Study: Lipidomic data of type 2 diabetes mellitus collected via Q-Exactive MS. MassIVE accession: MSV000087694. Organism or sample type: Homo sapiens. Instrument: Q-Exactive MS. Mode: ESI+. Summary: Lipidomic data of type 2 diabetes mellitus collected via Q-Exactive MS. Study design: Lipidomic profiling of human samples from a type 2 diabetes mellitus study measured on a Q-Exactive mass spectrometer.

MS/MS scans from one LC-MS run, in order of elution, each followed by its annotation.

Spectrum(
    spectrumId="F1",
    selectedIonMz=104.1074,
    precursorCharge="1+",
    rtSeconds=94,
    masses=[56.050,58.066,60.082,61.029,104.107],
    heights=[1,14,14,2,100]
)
[M]+ of C5H14NO: Choline, C[N+](C)(C)CCO. Class: Organonitrogen compounds. Confidence 0.92.
Assigned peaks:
- m/z 58.066 C3H8N+ dimethyliminium
- m/z 60.082 C3H10N+ protonated trimethylamine
- m/z 104.107 C5H14NO+ precursor
Structure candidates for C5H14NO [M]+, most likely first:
- Choline, C[N+](C)(C)CCO (92%)
- something else (8%)

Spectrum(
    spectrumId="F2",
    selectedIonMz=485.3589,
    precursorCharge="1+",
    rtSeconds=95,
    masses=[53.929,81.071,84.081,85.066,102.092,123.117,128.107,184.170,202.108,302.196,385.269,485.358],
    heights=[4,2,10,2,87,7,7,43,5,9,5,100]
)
Ion C26H49N2O6+, likely [M+H]+ of C26H48N2O6; structure open. Class: Piperidines. Confidence 0.97.
Assigned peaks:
- m/z 84.081 C5H10N+
- m/z 102.092 C5H12NO+
- m/z 123.117 C9H15+
- m/z 128.107 C7H14NO+
- m/z 184.170 C11H22NO+
- m/z 202.108 C9H16NO4+
- m/z 485.358 C26H49N2O6+ precursor
Structure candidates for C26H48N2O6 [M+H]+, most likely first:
- CC1(C)CC(OC(=O)CCC(=O)OC2CC(C)(C)N(CCO)C(C)(C)C2)CC(C)(C)N1CCO (49%)
- CCON1C(C)(C)CC(OC(=O)CCC(=O)OC2CC(C)(C)N(OCC)C(C)(C)C2)CC1(C)C (5%)
- something else (46%)

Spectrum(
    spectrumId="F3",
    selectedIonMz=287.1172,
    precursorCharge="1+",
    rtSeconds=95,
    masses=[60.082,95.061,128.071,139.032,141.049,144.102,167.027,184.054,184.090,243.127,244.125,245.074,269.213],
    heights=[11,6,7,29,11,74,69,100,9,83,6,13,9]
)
Ion C11H19N4O3S+, likely [M]+ of C11H19N4O3S; structure open. Class: Carboxylic acids and derivatives. Confidence 0.90.
Assigned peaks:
- m/z 60.082 C3H10N+
- m/z 95.061 C5H7N2+
- m/z 128.071 C6H10NO2+
- m/z 139.032 C6H7N2S+
- m/z 141.049 C6H9N2S+
- m/z 144.102 C7H14NO2+
- m/z 167.027 C7H7N2OS+
- m/z 184.054 C7H10N3OS+
- m/z 243.127 C10H19N4OS+ loss of CO2
Structure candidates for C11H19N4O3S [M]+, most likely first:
- C[N+](C)(C)C(Cc1cnc(SCC(N)=O)[nH]1)C(=O)O (in silico) (17%)
- something else (83%)

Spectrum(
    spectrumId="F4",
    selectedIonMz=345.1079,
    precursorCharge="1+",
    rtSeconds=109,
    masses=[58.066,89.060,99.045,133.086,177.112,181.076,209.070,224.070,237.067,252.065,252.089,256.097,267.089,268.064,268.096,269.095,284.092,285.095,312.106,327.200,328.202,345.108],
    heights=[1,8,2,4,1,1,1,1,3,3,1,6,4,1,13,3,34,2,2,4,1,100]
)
Ion C17H17N2O6+, likely [M+H]+ of C17H16N2O6; structure open. Class: Benzene and substituted derivatives. Confidence 0.96.
Assigned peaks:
- m/z 89.060 C4H9O2+
- m/z 99.045 C5H7O2+
- m/z 237.067 C14H9N2O2+
- m/z 256.097 C15H14NO3+ loss of C2H3NO3
- m/z 284.092 C16H14NO4+ loss of CH3NO2
- m/z 345.108 C17H17N2O6+ precursor
Structure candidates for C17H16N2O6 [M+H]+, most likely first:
- Dehydronifedipine, COC(=O)c1c(C)nc(C)c(C(=O)OC)c1-c1ccccc1[N+](=O)[O-] (52%)
- COC(=O)c1c(C)nc(C)c(C(=O)OC)c1-c1cccc([N+](=O)[O-])c1 (7%)
- something else (41%)

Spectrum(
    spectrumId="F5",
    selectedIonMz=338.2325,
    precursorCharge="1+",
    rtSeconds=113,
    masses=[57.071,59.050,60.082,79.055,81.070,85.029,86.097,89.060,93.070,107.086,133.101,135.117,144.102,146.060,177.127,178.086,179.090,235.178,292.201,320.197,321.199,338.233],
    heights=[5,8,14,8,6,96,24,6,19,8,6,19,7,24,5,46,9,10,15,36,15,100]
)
Fragments are those of a acylcarnitine. Mass fits CAR 12:3, C19H31NO4, as [M+H]+.
Assigned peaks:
- m/z 57.071 C4H9+
- m/z 59.050 C3H7O+
- m/z 60.082 C3H10N+
- m/z 79.055 C6H7+
- m/z 81.070 C6H9+
- m/z 85.029 C4H5O2+
- m/z 86.097 C5H12N+
- m/z 93.070 C7H9+
- m/z 107.086 C8H11+
- m/z 133.101 C10H13+
- m/z 135.117 C10H15+
- m/z 144.102 C7H14NO2+
- m/z 146.060 C9H8NO+
- m/z 177.127 C12H17O+
- m/z 178.086 C10H12NO2+
- m/z 338.233 C19H32NO4+ precursor
